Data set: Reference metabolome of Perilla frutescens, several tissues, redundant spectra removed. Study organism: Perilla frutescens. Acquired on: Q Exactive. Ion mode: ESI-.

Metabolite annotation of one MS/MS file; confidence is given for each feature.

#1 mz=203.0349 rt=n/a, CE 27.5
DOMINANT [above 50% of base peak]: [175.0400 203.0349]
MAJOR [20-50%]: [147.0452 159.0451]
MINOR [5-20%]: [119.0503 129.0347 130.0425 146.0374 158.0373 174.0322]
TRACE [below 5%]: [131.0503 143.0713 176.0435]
C11H7O4-; most likely C11H8O4 as [M-H]-. No structure assigned. Class: Tropones.
Peak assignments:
119.0503 = C8H7O- (C3O3 lost)
129.0347 = C9H5O- (C2H2O3 lost)
131.0503 = C9H7O- (C2O3 lost)
147.0452 = C9H7O2- (C2O2 lost)
159.0451 = C10H7O2- (CO2 lost)
174.0322 = C10H6O3-•
175.0400 = C10H7O3- (CO lost)
203.0349 = C11H7O4- precursor
Ranked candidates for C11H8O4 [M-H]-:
Pyrogallin, O=c1c(O)cccc2ccc(O)c(O)c12: 0.08
O=Cc1ccc2ccc(O)c(O)c2c1O: 0.04
other: 0.88

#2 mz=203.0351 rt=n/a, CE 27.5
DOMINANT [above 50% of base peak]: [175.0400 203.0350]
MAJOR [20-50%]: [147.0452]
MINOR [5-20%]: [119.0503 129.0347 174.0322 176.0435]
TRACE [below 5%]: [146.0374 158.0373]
C11H7O4-; most likely C11H8O4 as [M-H]-. No structure assigned. Class: Tropones.
Peak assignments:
119.0503 = C8H7O- (C3O3 lost)
129.0347 = C9H5O- (C2H2O3 lost)
147.0452 = C9H7O2- (C2O2 lost)
174.0322 = C10H6O3-•
175.0400 = C10H7O3- (CO lost)
203.0350 = C11H7O4- precursor
Ranked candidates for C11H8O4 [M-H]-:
Pyrogallin, O=c1c(O)cccc2ccc(O)c(O)c12: 0.08
O=Cc1ccc2ccc(O)c(O)c2c1O: 0.04
other: 0.88

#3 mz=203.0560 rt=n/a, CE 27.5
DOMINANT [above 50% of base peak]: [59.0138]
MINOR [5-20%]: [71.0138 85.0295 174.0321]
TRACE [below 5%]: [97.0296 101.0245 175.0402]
Ion formula C8H11O6-; adduct and structure open.
Peak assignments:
59.0138 = C2H3O2-
71.0138 = C3H3O2-
85.0295 = C4H5O2-
97.0296 = C5H5O2-
101.0245 = C4H5O3-

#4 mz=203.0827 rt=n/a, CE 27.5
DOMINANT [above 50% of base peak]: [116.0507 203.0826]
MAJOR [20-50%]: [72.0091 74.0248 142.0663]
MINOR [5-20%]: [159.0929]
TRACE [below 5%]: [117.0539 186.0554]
C11H12N2O2, seen as [M-H]-. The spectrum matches Tryptophan, NC(Cc1c[nH]c2ccccc12)C(=O)O (MSI level 2). Class: Organoheterocyclic compounds > Indoles and derivatives.
Peak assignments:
72.0091 = C2H2NO2-
74.0248 = C2H4NO2- glycinate
116.0507 = C8H6N- (*c1c[nH]c2ccccc12)
142.0663 = C10H8N- (CH3NO2 lost)
159.0929 = C10H11N2- (CO2 lost)
203.0826 = C11H11N2O2- precursor

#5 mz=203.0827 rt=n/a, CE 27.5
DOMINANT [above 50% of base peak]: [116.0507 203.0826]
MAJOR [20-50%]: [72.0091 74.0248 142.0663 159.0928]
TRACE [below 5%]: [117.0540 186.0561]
C11H12N2O2, seen as [M-H]-. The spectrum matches Tryptophan, NC(Cc1c[nH]c2ccccc12)C(=O)O (MSI level 2).
Peak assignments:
72.0091 = C2H2NO2-
74.0248 = C2H4NO2- glycinate
116.0507 = C8H6N- (*c1c[nH]c2ccccc12)
142.0663 = C10H8N- (CH3NO2 lost)
159.0928 = C10H11N2- (CO2 lost)
186.0561 = C11H8NO2- (NH3 lost)
203.0826 = C11H11N2O2- precursor

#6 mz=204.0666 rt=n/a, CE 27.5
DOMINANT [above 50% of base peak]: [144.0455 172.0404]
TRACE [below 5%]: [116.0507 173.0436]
Ion formula C11H10NO3-; adduct and structure open.
Peak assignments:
116.0507 = C8H6N- (C3H4O3 lost)
144.0455 = C9H6NO- (C2H4O2 lost)
172.0404 = C10H6NO2- (CH4O lost)

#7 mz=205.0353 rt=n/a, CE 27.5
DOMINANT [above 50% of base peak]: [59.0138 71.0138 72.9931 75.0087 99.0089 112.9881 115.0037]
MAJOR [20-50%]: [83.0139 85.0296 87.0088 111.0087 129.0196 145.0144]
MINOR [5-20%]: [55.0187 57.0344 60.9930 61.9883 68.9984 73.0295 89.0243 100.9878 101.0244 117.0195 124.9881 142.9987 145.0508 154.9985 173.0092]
Ion formula C7H9O7-; adduct and structure open.
Peak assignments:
55.0187 = C3H3O-
57.0344 = C3H5O-
59.0138 = C2H3O2-
60.9930 = CHO3-
68.9984 = C3HO2-
71.0138 = C3H3O2-
72.9931 = C2HO3-
73.0295 = C3H5O2-
75.0087 = C2H3O3-
83.0139 = C4H3O2-
85.0296 = C4H5O2-
87.0088 = C3H3O3-
89.0243 = C3H5O3-
99.0089 = C4H3O3-
100.9878 = C3HO4-
101.0244 = C4H5O3-
111.0087 = C5H3O3- (C2H6O4 lost)
112.9881 = C4HO4- (C3H8O3 lost)
115.0037 = C4H3O4- (C3H6O3 lost)
117.0195 = C4H5O4- (C3H4O3 lost)
129.0196 = C5H5O4- (C2H4O3 lost)
142.9987 = C5H3O5- (C2H6O2 lost)
145.0144 = C5H5O5- (C2H4O2 lost)
173.0092 = C6H5O6- (CH4O lost)

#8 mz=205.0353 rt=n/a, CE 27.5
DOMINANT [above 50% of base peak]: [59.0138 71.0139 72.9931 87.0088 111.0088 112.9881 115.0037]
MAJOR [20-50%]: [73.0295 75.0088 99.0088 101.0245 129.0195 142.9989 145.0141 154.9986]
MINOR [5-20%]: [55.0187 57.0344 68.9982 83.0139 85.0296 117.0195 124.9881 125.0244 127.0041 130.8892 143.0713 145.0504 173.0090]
Ion formula C7H9O7-; adduct and structure open.
Peak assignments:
55.0187 = C3H3O-
57.0344 = C3H5O-
59.0138 = C2H3O2-
68.9982 = C3HO2-
71.0139 = C3H3O2-
72.9931 = C2HO3-
73.0295 = C3H5O2-
75.0088 = C2H3O3-
83.0139 = C4H3O2-
85.0296 = C4H5O2-
87.0088 = C3H3O3-
99.0088 = C4H3O3-
101.0245 = C4H5O3-
111.0088 = C5H3O3- (C2H6O4 lost)
112.9881 = C4HO4- (C3H8O3 lost)
115.0037 = C4H3O4- (C3H6O3 lost)
117.0195 = C4H5O4- (C3H4O3 lost)
125.0244 = C6H5O3- (CH4O4 lost)
127.0041 = C5H3O4- (C2H6O3 lost)
129.0195 = C5H5O4- (C2H4O3 lost)
142.9989 = C5H3O5- (C2H6O2 lost)
145.0141 = C5H5O5- (C2H4O2 lost)
173.0090 = C6H5O6- (CH4O lost)

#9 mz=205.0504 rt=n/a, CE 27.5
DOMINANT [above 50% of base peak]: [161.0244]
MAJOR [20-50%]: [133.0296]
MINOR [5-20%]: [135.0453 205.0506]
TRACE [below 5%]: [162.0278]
C11H9O4-; most likely C11H10O4 as [M-H]-. No structure assigned. Class: Cinnamic acids and derivatives.
Peak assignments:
133.0296 = C8H5O2- (C3H4O2 lost)
135.0453 = C8H7O2- (C3H2O2 lost)
161.0244 = C9H5O3- (C2H4O lost)
205.0506 = C11H9O4- precursor
Ranked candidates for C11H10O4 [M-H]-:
Vinyl caffeate, C=COC(=O)C=Cc1ccc(O)c(O)c1: 0.39
other: 0.61

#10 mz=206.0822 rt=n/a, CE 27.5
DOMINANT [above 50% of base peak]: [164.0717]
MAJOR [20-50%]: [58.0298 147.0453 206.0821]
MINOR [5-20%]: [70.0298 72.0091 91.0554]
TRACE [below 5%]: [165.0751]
[M-H]- of N-acetylphenylalanine (C11H13NO3); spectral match. CC(=O)NC(Cc1ccccc1)C(=O)O. Class: Organic acids and derivatives / Carboxylic acids and derivatives.
Peak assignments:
58.0298 = C2H4NO-
70.0298 = C3H4NO-
72.0091 = C2H2NO2-
91.0554 = C7H7- (*Cc1ccccc1)
147.0453 = C9H7O2- (*C(Cc1ccccc1)C(=O)O)
164.0717 = C9H10NO2- (C2H2O lost)
206.0821 = C11H12NO3- precursor

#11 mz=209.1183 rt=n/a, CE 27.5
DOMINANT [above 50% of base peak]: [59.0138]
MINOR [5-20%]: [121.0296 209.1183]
Putatively Jasmonic acid (C12H18O3, [M-H]-): OC(=O)CC1CCC(=O)C1CC=CCC. Belongs to Lipids and lipid-like molecules > Fatty Acyls.
Peak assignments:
59.0138 = C2H3O2- acetate or sugar cross-ring ion
209.1183 = C12H17O3- precursor

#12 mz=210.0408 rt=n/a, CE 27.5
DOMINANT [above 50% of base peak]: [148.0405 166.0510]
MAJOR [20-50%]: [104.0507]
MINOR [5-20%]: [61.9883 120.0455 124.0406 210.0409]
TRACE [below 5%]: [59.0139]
C9H8NO5-; most likely C9H9NO5 as [M-H]-. No structure assigned.
Peak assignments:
59.0139 = C2H3O2-
104.0507 = C7H6N-
120.0455 = C7H6NO- (C2H2O4 lost)
124.0406 = C6H6NO2- (C3H2O3 lost)
148.0405 = C8H6NO2- (CH2O3 lost)
166.0510 = C8H8NO3- (CO2 lost)
210.0409 = C9H8NO5- precursor
Ranked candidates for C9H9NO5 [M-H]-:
Betalamic acid, O=CC=C1C=C(C(=O)O)NC(C(=O)O)C1: 0.07
O=C(O)C(=O)C=CC1=CNC(C(=O)O)C1: 0.06
O=CC(C(=O)O)=C1C=CNC(C(=O)O)C1: 0.05
other: 0.82

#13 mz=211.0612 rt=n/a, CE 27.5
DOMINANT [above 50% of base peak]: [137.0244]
Ion formula C10H11O5-; adduct and structure open.
Peak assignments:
137.0244 = C7H5O3- (C3H6O2 lost)

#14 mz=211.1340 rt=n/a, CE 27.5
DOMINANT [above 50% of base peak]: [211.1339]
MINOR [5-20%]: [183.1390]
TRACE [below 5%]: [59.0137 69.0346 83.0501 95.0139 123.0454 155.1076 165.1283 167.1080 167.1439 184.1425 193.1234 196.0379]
Ion formula C12H19O3-; adduct and structure open. Class: Fatty Acyls.
Peak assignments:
59.0137 = C2H3O2-
69.0346 = C4H5O-
83.0501 = C5H7O-
95.0139 = C5H3O2-
123.0454 = C7H7O2- (C5H12O lost)
155.1076 = C9H15O2- (C3H4O lost)
165.1283 = C11H17O- (CH2O2 lost)
167.1080 = C10H15O2- (C2H4O lost)
167.1439 = C11H19O- (CO2 lost)
183.1390 = C11H19O2- (CO lost)
193.1234 = C12H17O2- (H2O lost)
211.1339 = C12H19O3- precursor

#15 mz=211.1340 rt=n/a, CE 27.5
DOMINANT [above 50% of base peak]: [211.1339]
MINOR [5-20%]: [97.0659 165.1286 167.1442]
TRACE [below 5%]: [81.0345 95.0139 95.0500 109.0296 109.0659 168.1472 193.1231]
Ion formula C12H19O3-; adduct and structure open.
Peak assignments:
81.0345 = C5H5O-
95.0139 = C5H3O2-
95.0500 = C6H7O-
97.0659 = C6H9O-
109.0296 = C6H5O2-
109.0659 = C7H9O-
165.1286 = C11H17O- (CH2O2 lost)
167.1442 = C11H19O- (CO2 lost)
193.1231 = C12H17O2- (H2O lost)
211.1339 = C12H19O3- precursor

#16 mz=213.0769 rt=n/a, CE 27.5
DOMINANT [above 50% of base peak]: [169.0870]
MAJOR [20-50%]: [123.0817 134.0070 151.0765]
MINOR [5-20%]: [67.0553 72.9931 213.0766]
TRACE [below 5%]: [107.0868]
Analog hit: 3-dehydroshikimate | O=C(O)C1=CC(=O)C(O)C(O)C1 | [M-H]- | delta +42.0470 | +C3H6. Ion C10H13O5-, neutral C10H14O5. The scaffold is a hypothesis.
Peak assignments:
107.0868 = C8H11-
123.0817 = C8H11O- (C2H2O4 lost)
151.0765 = C9H11O2- (CH2O3 lost)
169.0870 = C9H13O3- (CO2 lost)
213.0766 = C10H13O5- precursor

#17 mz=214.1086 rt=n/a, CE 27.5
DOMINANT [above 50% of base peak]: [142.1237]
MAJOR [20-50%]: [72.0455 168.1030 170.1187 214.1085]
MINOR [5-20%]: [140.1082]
Ion formula C10H16NO4-; adduct and structure open.
Peak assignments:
72.0455 = C3H6NO-
140.1082 = C8H14NO- (C2H2O3 lost)
142.1237 = C8H16NO- (C2O3 lost)
168.1030 = C9H14NO2- (CH2O2 lost)
170.1187 = C9H16NO2- (CO2 lost)
214.1085 = C10H16NO4- precursor

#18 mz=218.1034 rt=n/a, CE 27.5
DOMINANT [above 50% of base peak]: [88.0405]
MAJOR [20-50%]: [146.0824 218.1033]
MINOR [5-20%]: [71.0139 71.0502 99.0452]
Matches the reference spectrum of pantothenic acid. Formula C9H17NO5, ion [M-H]-, structure CC(C)(CO)C(O)C(=O)NCCC(=O)O.
Peak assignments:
71.0139 = C3H3O2-
71.0502 = C4H7O- (*C(C)(C)CO)
88.0405 = C3H6NO2-
99.0452 = C5H7O2-
146.0824 = C6H12NO3- (*NC(=O)C(O)C(C)(C)CO)
218.1033 = C9H16NO5- precursor

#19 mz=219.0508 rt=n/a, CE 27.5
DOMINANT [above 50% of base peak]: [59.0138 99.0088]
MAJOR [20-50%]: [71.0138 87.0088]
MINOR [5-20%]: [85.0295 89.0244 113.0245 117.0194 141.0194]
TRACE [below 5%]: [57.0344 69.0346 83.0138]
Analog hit: Gluconic acid | O=C(O)C(O)C(O)C(O)C(O)CO | [M-H-H2O]- | delta +42.0106 | +C2H2O. Ion formula C8H11O7-. Likely change: an acetyl group added. The link is tentative.
Peak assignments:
57.0344 = C3H5O-
59.0138 = C2H3O2-
69.0346 = C4H5O-
71.0138 = C3H3O2-
83.0138 = C4H3O2-
85.0295 = C4H5O2-
87.0088 = C3H3O3-
89.0244 = C3H5O3-
99.0088 = C4H3O3-
113.0245 = C5H5O3-
117.0194 = C4H5O4-
141.0194 = C6H5O4- (C2H6O3 lost)

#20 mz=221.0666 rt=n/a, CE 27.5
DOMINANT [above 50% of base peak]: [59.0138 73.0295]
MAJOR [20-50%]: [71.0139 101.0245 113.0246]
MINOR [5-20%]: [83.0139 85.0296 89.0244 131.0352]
C8H13O7-; most likely C8H14O7 as [M-H]-. No structure assigned.
Peak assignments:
59.0138 = C2H3O2-
71.0139 = C3H3O2-
73.0295 = C3H5O2-
83.0139 = C4H3O2-
85.0296 = C4H5O2-
89.0244 = C3H5O3-
101.0245 = C4H5O3-
113.0246 = C5H5O3-
131.0352 = C5H7O4- (C3H6O3 lost)
Ranked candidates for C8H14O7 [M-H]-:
CC(=O)OC(C(=O)CO)C(O)C(O)CO (in silico): 0.11
[(3S,4R,5R)-3,4,5,6-tetrahydroxy-2-oxohexyl] acetate, CC(=O)OCC(=O)C(O)C(O)C(O)CO: 0.03
other: 0.86

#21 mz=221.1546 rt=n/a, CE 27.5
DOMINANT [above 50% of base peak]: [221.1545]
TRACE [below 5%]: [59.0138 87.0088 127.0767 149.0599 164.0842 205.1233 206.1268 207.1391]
Ion formula C14H21O2-; adduct and structure open. Class: Benzene and substituted derivatives.
Peak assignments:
59.0138 = C2H3O2-
127.0767 = C7H11O2- (C7H10 lost)
164.0842 = C10H12O2-•
205.1233 = C13H17O2- (CH4 lost)
207.1391 = C13H19O2- (CH2 lost)
221.1545 = C14H21O2- precursor

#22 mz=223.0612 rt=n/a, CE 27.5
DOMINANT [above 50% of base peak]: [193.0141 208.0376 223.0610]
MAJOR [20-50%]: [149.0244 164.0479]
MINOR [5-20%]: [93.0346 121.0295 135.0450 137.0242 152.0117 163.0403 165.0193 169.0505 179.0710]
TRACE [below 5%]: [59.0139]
Ion formula C11H11O5-; adduct and structure open. Class: Cinnamic acids and derivatives.
Peak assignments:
59.0139 = C2H3O2-
93.0346 = C6H5O-
121.0295 = C7H5O2-
135.0450 = C8H7O2- (C3H4O3 lost)
137.0242 = C7H5O3- (C4H6O2 lost)
149.0244 = C8H5O3- (C3H6O2 lost)
152.0117 = C7H4O4-•
163.0403 = C9H7O3- (C2H4O2 lost)
164.0479 = C9H8O3-•
165.0193 = C8H5O4- (C3H6O lost)
169.0505 = C8H9O4- (C3H2O lost)
179.0710 = C10H11O3- (CO2 lost)
193.0141 = C9H5O5- (C2H6 lost)
208.0376 = C10H8O5-•
223.0610 = C11H11O5- precursor
